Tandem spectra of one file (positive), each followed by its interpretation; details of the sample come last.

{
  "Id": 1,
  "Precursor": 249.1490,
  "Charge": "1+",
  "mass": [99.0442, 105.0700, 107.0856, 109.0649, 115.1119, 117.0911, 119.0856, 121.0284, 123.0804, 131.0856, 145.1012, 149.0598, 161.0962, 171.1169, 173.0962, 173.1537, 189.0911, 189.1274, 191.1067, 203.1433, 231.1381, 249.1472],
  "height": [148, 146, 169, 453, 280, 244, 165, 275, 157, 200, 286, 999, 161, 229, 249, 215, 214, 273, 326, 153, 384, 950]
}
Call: The ion is C15H21O3+. Estimated probability 1.00. tR 482 s.
Annotated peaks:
  99.0442 C5H7O2+
  105.0700 C8H9+
  107.0856 C8H11+
  109.0649 C7H9O+
  115.1119 C7H15O+
  117.0911 C6H13O2+
  119.0856 C9H11+
  121.0284 C7H5O2+
  131.0856 C10H11+
  145.1012 C11H13+
  149.0598 C9H9O2+
  161.0962 C11H13O+ (loss of C4H8O2)
  171.1169 C13H15+ (loss of C2H6O3)
  173.0962 C12H13O+ (loss of C3H8O2)
  189.0911 C12H13O2+ (loss of C3H8O)
  189.1274 C13H17O+ (loss of C2H4O2)
  191.1067 C12H15O2+ (loss of C3H6O)
  203.1433 C14H19O+ (loss of CH2O2)
  231.1381 C15H19O2+ (loss of H2O)
  249.1472 C15H21O3+ precursor

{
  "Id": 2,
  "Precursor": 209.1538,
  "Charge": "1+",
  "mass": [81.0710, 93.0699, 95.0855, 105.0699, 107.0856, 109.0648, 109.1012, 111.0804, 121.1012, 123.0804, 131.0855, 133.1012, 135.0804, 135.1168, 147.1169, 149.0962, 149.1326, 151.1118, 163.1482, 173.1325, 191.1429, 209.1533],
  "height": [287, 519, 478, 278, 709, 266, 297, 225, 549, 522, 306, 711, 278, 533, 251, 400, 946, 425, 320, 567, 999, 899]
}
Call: The ion is C13H21O2+. Estimated probability 1.00. tR 466 s.
Annotated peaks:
  93.0699 C7H9+
  95.0855 C7H11+
  105.0699 C8H9+
  107.0856 C8H11+
  109.0648 C7H9O+
  109.1012 C8H13+
  111.0804 C7H11O+ (loss of C6H10O)
  131.0855 C10H11+ (loss of C3H10O2)
  135.1168 C10H15+ (loss of C3H6O2)
  147.1169 C11H15+ (loss of C2H6O2)
  149.0962 C10H13O+ (loss of C3H8O)
  149.1326 C11H17+ (loss of C2H4O2)
  151.1118 C10H15O+ (loss of C3H6O)
  163.1482 C12H19+ (loss of CH2O2)
  173.1325 C13H17+ (loss of 2 H2O)
  191.1429 C13H19O+ (loss of H2O)
  209.1533 C13H21O2+ precursor

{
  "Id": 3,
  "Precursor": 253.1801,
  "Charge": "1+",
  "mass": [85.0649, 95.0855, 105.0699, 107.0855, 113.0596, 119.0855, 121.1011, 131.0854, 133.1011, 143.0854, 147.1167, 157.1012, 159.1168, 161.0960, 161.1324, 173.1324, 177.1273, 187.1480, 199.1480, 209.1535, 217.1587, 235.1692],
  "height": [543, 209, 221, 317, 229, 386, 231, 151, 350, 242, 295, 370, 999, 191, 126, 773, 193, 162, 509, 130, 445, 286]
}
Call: The ion is C15H25O3+. Estimated probability 1.00. tR 478 s.
Annotated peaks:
  85.0649 C5H9O+
  95.0855 C7H11+
  105.0699 C8H9+
  107.0855 C8H11+
  113.0596 C6H9O2+
  119.0855 C9H11+
  131.0854 C10H11+
  147.1167 C11H15+
  157.1012 C12H13+ (loss of C3H12O3)
  159.1168 C12H15+ (loss of C3H10O3)
  161.1324 C12H17+ (loss of C3H8O3)
  173.1324 C13H17+ (loss of C2H8O3)
  177.1273 C12H17O+ (loss of C3H8O2)
  187.1480 C14H19+ (loss of CH6O3)
  199.1480 C15H19+ (loss of 3 H2O)
  209.1535 C13H21O2+ (loss of C2H4O)
  217.1587 C15H21O+ (loss of 2 H2O)
  235.1692 C15H23O2+ (loss of H2O)

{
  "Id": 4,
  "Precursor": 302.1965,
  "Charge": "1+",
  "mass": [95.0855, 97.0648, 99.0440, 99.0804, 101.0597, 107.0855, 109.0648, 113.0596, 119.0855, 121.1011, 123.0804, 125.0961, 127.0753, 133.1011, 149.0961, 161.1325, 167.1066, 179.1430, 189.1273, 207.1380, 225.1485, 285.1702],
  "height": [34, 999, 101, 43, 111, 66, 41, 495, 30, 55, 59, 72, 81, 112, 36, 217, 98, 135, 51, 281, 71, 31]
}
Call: The ion is C15H28NO5+. Estimated probability 1.00. tR 465 s.
Annotated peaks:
  97.0648 C6H9O+
  99.0440 C5H7O2+
  99.0804 C6H11O+
  101.0597 C5H9O2+
  107.0855 C8H11+
  109.0648 C7H9O+
  113.0596 C6H9O2+
  125.0961 C8H13O+
  127.0753 C7H11O2+
  161.1325 C12H17+
  167.1066 C10H15O2+
  179.1430 C12H19O+
  189.1273 C13H17O+
  207.1380 C13H19O2+ (loss of C2H9NO3)
  225.1485 C13H21O3+ (loss of C2H7NO2)

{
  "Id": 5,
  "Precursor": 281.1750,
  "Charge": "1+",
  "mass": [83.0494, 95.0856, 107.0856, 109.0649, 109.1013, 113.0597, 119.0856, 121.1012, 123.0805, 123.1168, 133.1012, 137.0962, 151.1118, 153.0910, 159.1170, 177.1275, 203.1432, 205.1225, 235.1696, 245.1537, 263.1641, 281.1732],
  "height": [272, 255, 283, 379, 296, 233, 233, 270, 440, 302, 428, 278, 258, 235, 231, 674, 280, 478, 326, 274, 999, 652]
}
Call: Unknown. tR 479 s.

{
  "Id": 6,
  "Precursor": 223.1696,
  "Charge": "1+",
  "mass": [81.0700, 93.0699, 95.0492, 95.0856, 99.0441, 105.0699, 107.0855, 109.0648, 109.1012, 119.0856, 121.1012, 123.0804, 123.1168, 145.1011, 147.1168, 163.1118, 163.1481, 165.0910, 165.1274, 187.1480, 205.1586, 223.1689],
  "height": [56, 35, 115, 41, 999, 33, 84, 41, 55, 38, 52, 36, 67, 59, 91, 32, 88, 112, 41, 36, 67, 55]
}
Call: The ion is C14H23O2+. Estimated probability 1.00. tR 466 s.
Annotated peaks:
  81.0700 C6H9+
  95.0492 C6H7O+
  95.0856 C7H11+
  99.0441 C5H7O2+
  107.0855 C8H11+
  109.0648 C7H9O+
  109.1012 C8H13+
  123.1168 C9H15+
  145.1011 C11H13+ (loss of C3H10O2)
  147.1168 C11H15+ (loss of C3H8O2)
  163.1481 C12H19+ (loss of C2H4O2)
  165.0910 C10H13O2+ (loss of C4H10)
  165.1274 C11H17O+ (loss of C3H6O)
  205.1586 C14H21O+ (loss of H2O)
  223.1689 C14H23O2+ precursor

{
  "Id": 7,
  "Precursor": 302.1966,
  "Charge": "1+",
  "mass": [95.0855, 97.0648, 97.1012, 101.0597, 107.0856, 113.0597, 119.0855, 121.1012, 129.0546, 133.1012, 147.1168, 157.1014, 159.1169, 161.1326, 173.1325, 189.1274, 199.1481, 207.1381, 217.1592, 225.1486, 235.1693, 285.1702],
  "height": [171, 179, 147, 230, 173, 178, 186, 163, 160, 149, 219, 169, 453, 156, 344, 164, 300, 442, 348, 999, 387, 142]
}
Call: The ion is C15H28NO5+. Estimated probability 1.00. tR 477 s.
Annotated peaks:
  95.0855 C7H11+
  97.0648 C6H9O+
  97.1012 C7H13+
  101.0597 C5H9O2+
  107.0856 C8H11+
  113.0597 C6H9O2+
  119.0855 C9H11+
  129.0546 C6H9O3+
  147.1168 C11H15+
  157.1014 C12H13+
  159.1169 C12H15+
  161.1326 C12H17+
  173.1325 C13H17+
  189.1274 C13H17O+
  207.1381 C13H19O2+ (loss of C2H9NO3)
  225.1486 C13H21O3+ (loss of C2H7NO2)
  285.1702 C15H25O5+ (loss of NH3)

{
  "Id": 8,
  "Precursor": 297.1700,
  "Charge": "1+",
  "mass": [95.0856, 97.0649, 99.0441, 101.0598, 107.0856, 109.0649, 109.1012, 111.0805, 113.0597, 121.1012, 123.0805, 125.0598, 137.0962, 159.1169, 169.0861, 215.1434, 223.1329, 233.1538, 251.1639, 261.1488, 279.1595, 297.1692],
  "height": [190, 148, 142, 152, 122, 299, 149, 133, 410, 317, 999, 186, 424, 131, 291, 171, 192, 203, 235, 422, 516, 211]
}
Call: The ion is C16H25O5+. Estimated probability 0.98. tR 478 s.
Annotated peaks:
  95.0856 C7H11+
  97.0649 C6H9O+
  99.0441 C5H7O2+
  101.0598 C5H9O2+
  107.0856 C8H11+
  109.0649 C7H9O+
  109.1012 C8H13+
  111.0805 C7H11O+
  113.0597 C6H9O2+
  125.0598 C7H9O2+
  137.0962 C9H13O+
  159.1169 C12H15+
  169.0861 C9H13O3+
  215.1434 C15H19O+ (loss of CH6O4)
  223.1329 C13H19O3+ (loss of C3H6O2)
  233.1538 C15H21O2+ (loss of CH2O2 + H2O)
  251.1639 C15H23O3+ (loss of CH2O2)
  261.1488 C16H21O3+ (loss of 2 H2O)
  279.1595 C16H23O4+ (loss of H2O)
  297.1692 C16H25O5+ precursor

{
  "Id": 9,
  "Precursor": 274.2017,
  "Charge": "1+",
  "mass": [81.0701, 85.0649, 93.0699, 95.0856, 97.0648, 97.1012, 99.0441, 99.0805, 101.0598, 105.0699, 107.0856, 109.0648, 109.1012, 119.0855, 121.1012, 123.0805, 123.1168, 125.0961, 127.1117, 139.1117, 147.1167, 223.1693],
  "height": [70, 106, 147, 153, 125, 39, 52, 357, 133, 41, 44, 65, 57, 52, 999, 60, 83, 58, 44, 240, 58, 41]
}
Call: The ion is C14H28NO4+. Estimated probability 0.98. tR 472 s.
Annotated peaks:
  81.0701 C6H9+
  85.0649 C5H9O+
  93.0699 C7H9+
  95.0856 C7H11+
  97.0648 C6H9O+
  99.0441 C5H7O2+
  99.0805 C6H11O+
  101.0598 C5H9O2+
  105.0699 C8H9+
  107.0856 C8H11+
  109.0648 C7H9O+
  109.1012 C8H13+
  119.0855 C9H11+
  123.1168 C9H15+
  125.0961 C8H13O+
  127.1117 C8H15O+
  139.1117 C9H15O+
  147.1167 C11H15+

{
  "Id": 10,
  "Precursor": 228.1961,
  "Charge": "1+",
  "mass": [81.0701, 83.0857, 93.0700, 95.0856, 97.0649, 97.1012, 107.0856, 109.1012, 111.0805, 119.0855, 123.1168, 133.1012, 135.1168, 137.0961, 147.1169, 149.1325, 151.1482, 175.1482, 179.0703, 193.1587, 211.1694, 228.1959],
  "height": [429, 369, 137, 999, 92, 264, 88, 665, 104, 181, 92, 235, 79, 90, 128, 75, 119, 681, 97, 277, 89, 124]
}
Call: The ion is C13H26NO2+. Class: Fatty Acyls. Estimated probability 1.00. tR 480 s.
Annotated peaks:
  81.0701 C6H9+
  83.0857 C6H11+
  93.0700 C7H9+
  95.0856 C7H11+
  97.0649 C6H9O+
  97.1012 C7H13+
  107.0856 C8H11+
  109.1012 C8H13+
  111.0805 C7H11O+
  119.0855 C9H11+
  123.1168 C9H15+
  135.1168 C10H15+ (loss of C3H11NO2)
  147.1169 C11H15+ (loss of C2H11NO2)
  149.1325 C11H17+ (loss of C2H9NO2)
  151.1482 C11H19+ (loss of C2H7NO2)
  175.1482 C13H19+ (loss of 2 H2O + NH3)
  193.1587 C13H21O+ (loss of H2O + NH3)
  211.1694 C13H23O2+ (loss of NH3)
  228.1959 C13H26NO2+ precursor

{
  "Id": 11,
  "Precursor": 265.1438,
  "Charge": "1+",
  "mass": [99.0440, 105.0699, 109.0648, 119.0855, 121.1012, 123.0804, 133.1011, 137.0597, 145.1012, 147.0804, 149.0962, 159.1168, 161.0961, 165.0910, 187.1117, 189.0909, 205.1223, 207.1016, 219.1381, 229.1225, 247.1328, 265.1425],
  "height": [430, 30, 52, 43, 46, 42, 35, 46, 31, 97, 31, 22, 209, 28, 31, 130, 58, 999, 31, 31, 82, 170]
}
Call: The ion is C15H21O4+. Estimated probability 1.00. tR 475 s.
Annotated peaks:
  99.0440 C5H7O2+
  109.0648 C7H9O+
  119.0855 C9H11+
  137.0597 C8H9O2+
  147.0804 C10H11O+
  161.0961 C11H13O+
  189.0909 C12H13O2+ (loss of C3H8O2)
  205.1223 C13H17O2+ (loss of C2H4O2)
  207.1016 C12H15O3+ (loss of C3H6O)
  247.1328 C15H19O3+ (loss of H2O)
  265.1425 C15H21O4+ precursor
Candidates, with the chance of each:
  0.06 CC(=O)CCC1=C(C)CC2OC(=O)C(C)C2CC1=O as [M+H]+
  0.06 4,4-bis(2-oxopropyl)nonane-2,5,8-trione, CC(=O)CCC(=O)C(CC(C)=O)(CC(C)=O)CC(C)=O as [M+H-H2O]+
  0.88 not listed

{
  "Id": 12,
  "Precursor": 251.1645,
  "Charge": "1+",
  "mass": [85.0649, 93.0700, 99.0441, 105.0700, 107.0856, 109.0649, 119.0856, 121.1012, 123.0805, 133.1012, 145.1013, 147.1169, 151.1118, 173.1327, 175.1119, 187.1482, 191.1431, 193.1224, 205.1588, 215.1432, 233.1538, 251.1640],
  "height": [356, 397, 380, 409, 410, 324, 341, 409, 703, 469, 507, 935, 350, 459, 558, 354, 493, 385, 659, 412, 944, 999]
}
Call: Level 3: related to the [M+H]+ ion of Damsin, C=C1C(=O)OC2C1CCC(C)C1CCC(=O)C12C, with +H2 (+2.0157 Da). (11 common, 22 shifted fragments) So [M+H]+ of C15H22O3. The scaffold is a hypothesis. May be an in-source fragment of scan 8. tR 479 s.
Annotated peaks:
  93.0700 C7H9+
  105.0700 C8H9+
  107.0856 C8H11+
  109.0649 C7H9O+
  119.0856 C9H11+
  145.1013 C11H13+
  147.1169 C11H15+
  173.1327 C13H17+ (loss of C2H6O3)
  175.1119 C12H15O+ (loss of C3H8O2)
  187.1482 C14H19+ (loss of CH2O2 + H2O)
  191.1431 C13H19O+ (loss of C2H4O2)
  193.1224 C12H17O2+ (loss of C3H6O)
  205.1588 C14H21O+ (loss of CH2O2)
  215.1432 C15H19O+ (loss of 2 H2O)
  233.1538 C15H21O2+ (loss of H2O)
  251.1640 C15H23O3+ precursor

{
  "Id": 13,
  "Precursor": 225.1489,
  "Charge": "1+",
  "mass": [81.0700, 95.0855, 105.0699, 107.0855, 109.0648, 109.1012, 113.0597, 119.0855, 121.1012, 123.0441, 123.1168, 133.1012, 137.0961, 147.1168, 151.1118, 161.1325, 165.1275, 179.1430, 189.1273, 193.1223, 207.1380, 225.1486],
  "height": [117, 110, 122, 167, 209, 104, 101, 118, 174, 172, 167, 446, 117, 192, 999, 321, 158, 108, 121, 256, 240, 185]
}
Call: Likely formula C13H20O3 ([M+H]+, ion C13H21O3+). Estimated probability 0.92. tR 472 s.
Annotated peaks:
  81.0700 C6H9+
  95.0855 C7H11+
  105.0699 C8H9+
  107.0855 C8H11+
  109.0648 C7H9O+
  109.1012 C8H13+
  113.0597 C6H9O2+
  119.0855 C9H11+
  123.0441 C7H7O2+
  123.1168 C9H15+
  137.0961 C9H13O+ (loss of C4H8O2)
  147.1168 C11H15+ (loss of C2H6O3)
  151.1118 C10H15O+ (loss of C3H6O2)
  161.1325 C12H17+ (loss of CH2O2 + H2O)
  165.1275 C11H17O+ (loss of C2H4O2)
  179.1430 C12H19O+ (loss of CH2O2)
  189.1273 C13H17O+ (loss of 2 H2O)
  193.1223 C12H17O2+ (loss of CH4O)
  207.1380 C13H19O2+ (loss of H2O)
  225.1486 C13H21O3+ precursor
Candidates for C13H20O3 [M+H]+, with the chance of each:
  0.22 Methyl jasmonate, CCC=CCC1C(=O)CCC1CC(=O)OC
  0.78 not listed

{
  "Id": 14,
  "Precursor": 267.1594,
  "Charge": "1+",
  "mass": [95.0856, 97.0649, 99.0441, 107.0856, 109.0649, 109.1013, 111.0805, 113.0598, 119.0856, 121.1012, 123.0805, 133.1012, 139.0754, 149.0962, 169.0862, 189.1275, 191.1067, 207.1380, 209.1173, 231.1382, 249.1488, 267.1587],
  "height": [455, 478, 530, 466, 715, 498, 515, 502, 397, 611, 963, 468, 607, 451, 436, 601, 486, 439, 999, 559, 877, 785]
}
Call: The ion is C15H23O4+. Estimated probability 1.00. tR 481 s.
Annotated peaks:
  95.0856 C7H11+
  97.0649 C6H9O+
  99.0441 C5H7O2+
  107.0856 C8H11+
  109.0649 C7H9O+
  109.1013 C8H13+
  111.0805 C7H11O+
  113.0598 C6H9O2+
  119.0856 C9H11+
  139.0754 C8H11O2+
  149.0962 C10H13O+
  169.0862 C9H13O3+ (loss of C6H10O)
  189.1275 C13H17O+ (loss of C2H6O3)
  191.1067 C12H15O2+ (loss of C3H8O2)
  207.1380 C13H19O2+ (loss of C2H4O2)
  209.1173 C12H17O3+ (loss of C3H6O)
  231.1382 C15H19O2+ (loss of 2 H2O)
  249.1488 C15H21O3+ (loss of H2O)
  267.1587 C15H23O4+ precursor

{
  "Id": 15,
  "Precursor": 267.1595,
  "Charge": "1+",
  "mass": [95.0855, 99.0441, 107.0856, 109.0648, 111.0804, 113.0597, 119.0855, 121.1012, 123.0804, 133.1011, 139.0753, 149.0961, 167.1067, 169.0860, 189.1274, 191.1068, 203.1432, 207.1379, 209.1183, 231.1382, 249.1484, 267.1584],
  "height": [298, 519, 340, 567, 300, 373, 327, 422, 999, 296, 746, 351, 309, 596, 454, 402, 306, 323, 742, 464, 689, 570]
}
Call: The ion is C15H23O4+. Estimated probability 1.00. tR 475 s.
Annotated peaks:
  95.0855 C7H11+
  99.0441 C5H7O2+
  107.0856 C8H11+
  109.0648 C7H9O+
  111.0804 C7H11O+
  113.0597 C6H9O2+
  119.0855 C9H11+
  139.0753 C8H11O2+
  149.0961 C10H13O+
  167.1067 C10H15O2+
  169.0860 C9H13O3+ (loss of C6H10O)
  189.1274 C13H17O+ (loss of C2H6O3)
  191.1068 C12H15O2+ (loss of C3H8O2)
  203.1432 C14H19O+ (loss of CH2O2 + H2O)
  207.1379 C13H19O2+ (loss of C2H4O2)
  209.1183 C12H17O3+ (loss of C3H6O)
  231.1382 C15H19O2+ (loss of 2 H2O)
  249.1484 C15H21O3+ (loss of H2O)
  267.1584 C15H23O4+ precursor
Candidates, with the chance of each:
  0.06 CC1=COC2OC3(C)CCC4C(C)CCC1C24OO3 as [M+H]+
  0.05 Dihydroartemisinin, CC1CCC2C(C)C(O)OC3OC4(C)CCC1C32OO4 as [M+H-H2O]+
  0.89 not listed

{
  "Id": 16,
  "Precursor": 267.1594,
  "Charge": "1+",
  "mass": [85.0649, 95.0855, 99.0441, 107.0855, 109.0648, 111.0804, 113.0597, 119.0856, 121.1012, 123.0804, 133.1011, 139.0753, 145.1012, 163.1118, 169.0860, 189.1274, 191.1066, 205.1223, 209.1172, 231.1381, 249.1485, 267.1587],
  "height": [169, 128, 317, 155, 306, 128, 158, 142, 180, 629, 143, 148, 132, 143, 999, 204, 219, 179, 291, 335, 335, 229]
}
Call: The ion is C15H23O4+. Estimated probability 1.00. tR 466 s.
Annotated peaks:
  85.0649 C5H9O+
  95.0855 C7H11+
  99.0441 C5H7O2+
  107.0855 C8H11+
  109.0648 C7H9O+
  111.0804 C7H11O+
  113.0597 C6H9O2+
  119.0856 C9H11+
  139.0753 C8H11O2+
  145.1012 C11H13+
  163.1118 C11H15O+
  169.0860 C9H13O3+ (loss of C6H10O)
  189.1274 C13H17O+ (loss of C2H6O3)
  191.1066 C12H15O2+ (loss of C3H8O2)
  205.1223 C13H17O2+ (loss of C2H6O2)
  209.1172 C12H17O3+ (loss of C3H6O)
  231.1381 C15H19O2+ (loss of 2 H2O)
  249.1485 C15H21O3+ (loss of H2O)
  267.1587 C15H23O4+ precursor

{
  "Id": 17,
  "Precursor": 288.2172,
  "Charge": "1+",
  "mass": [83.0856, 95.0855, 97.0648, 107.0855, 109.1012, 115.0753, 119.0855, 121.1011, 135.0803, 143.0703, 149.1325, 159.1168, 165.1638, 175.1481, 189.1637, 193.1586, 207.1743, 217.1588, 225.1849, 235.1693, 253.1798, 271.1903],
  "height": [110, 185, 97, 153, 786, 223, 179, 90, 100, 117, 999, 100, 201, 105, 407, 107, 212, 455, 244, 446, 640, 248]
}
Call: Likely formula C15H26O4 ([M+NH4]+, ion C15H30NO4+). Estimated probability 0.98. tR 470 s.
Annotated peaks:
  83.0856 C6H11+
  95.0855 C7H11+
  97.0648 C6H9O+
  107.0855 C8H11+
  109.1012 C8H13+
  115.0753 C6H11O2+
  119.0855 C9H11+
  143.0703 C7H11O3+
  149.1325 C11H17+
  159.1168 C12H15+
  165.1638 C12H21+
  175.1481 C13H19+
  189.1637 C14H21+ (loss of CH9NO4)
  193.1586 C13H21O+ (loss of C2H9NO3)
  207.1743 C14H23O+ (loss of CH7NO3)
  217.1588 C15H21O+ (loss of H9NO3)
  225.1849 C14H25O2+ (loss of CH5NO2)
  235.1693 C15H23O2+ (loss of 2 H2O + NH3)
  253.1798 C15H25O3+ (loss of H2O + NH3)
  271.1903 C15H27O4+ (loss of NH3)

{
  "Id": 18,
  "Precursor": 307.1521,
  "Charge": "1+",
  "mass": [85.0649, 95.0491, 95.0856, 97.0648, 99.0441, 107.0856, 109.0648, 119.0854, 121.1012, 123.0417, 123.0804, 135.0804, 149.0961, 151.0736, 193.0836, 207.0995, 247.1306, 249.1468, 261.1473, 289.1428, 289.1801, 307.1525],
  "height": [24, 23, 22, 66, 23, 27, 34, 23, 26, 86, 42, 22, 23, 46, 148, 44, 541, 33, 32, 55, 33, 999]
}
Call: Likely formula C15H24O5 ([M+Na]+, ion C15H24NaO5+). Estimated probability 0.78. tR 466 s.
Annotated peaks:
  85.0649 C5H9O+
  95.0491 C6H7O+
  95.0856 C7H11+
  97.0648 C6H9O+
  99.0441 C5H7O2+
  107.0856 C8H11+
  109.0648 C7H9O+
  119.0854 C9H11+
  123.0417 C5H8NaO2+
  149.0961 C10H13O+
  151.0736 C7H12NaO2+
  193.0836 C9H14NaO3+
  207.0995 C10H16NaO3+
  247.1306 C13H20NaO3+ (loss of C2H4O2)
  249.1468 C13H22NaO3+ (loss of C2H2O2)
  307.1525 C15H24NaO5+ precursor

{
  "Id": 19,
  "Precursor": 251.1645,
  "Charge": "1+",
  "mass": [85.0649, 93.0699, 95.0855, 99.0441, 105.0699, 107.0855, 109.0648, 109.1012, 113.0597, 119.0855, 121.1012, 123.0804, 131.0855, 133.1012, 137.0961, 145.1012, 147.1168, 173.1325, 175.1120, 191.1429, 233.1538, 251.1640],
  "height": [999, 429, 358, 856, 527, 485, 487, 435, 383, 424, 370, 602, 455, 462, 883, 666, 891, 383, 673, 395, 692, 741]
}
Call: The ion is C15H23O3+. Estimated probability 1.00. tR 473 s.
Annotated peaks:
  85.0649 C5H9O+
  93.0699 C7H9+
  95.0855 C7H11+
  99.0441 C5H7O2+
  105.0699 C8H9+
  107.0855 C8H11+
  109.0648 C7H9O+
  109.1012 C8H13+
  113.0597 C6H9O2+
  119.0855 C9H11+
  131.0855 C10H11+
  137.0961 C9H13O+
  145.1012 C11H13+
  147.1168 C11H15+
  173.1325 C13H17+ (loss of C2H6O3)
  175.1120 C12H15O+ (loss of C3H8O2)
  191.1429 C13H19O+ (loss of C2H4O2)
  233.1538 C15H21O2+ (loss of H2O)
  251.1640 C15H23O3+ precursor

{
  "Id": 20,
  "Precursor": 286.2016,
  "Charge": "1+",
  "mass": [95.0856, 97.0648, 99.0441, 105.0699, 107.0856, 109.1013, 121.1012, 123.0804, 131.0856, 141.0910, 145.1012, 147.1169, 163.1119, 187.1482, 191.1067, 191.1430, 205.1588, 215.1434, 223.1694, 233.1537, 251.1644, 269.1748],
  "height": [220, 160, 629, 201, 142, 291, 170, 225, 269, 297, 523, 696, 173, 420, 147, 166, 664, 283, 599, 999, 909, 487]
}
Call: Likely formula C15H24O4 ([M+NH4]+, ion C15H28NO4+). Class: Prenol lipids. Estimated probability 0.94. tR 476 s.
Annotated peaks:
  95.0856 C7H11+
  97.0648 C6H9O+
  99.0441 C5H7O2+
  105.0699 C8H9+
  107.0856 C8H11+
  109.1013 C8H13+
  131.0856 C10H11+
  141.0910 C8H13O2+
  145.1012 C11H13+
  147.1169 C11H15+
  187.1482 C14H19+ (loss of CH9NO4)
  191.1067 C12H15O2+ (loss of C3H13NO2)
  191.1430 C13H19O+ (loss of C2H9NO3)
  205.1588 C14H21O+ (loss of CH7NO3)
  215.1434 C15H19O+ (loss of H9NO3)
  223.1694 C14H23O2+ (loss of CH5NO2)
  233.1537 C15H21O2+ (loss of 2 H2O + NH3)
  251.1644 C15H23O3+ (loss of H2O + NH3)
  269.1748 C15H25O4+ (loss of NH3)

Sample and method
Source given for the study: environmental samples
Instrument: Q Exactive
Preparation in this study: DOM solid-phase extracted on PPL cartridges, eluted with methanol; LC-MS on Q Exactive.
Sample metadata: extract: PPL solid-phase extraction, methanol; setting: water depth 900 m; material: seawater dissolved organic matter (PPL extract)
Title: DOM - Patagonia Fjord
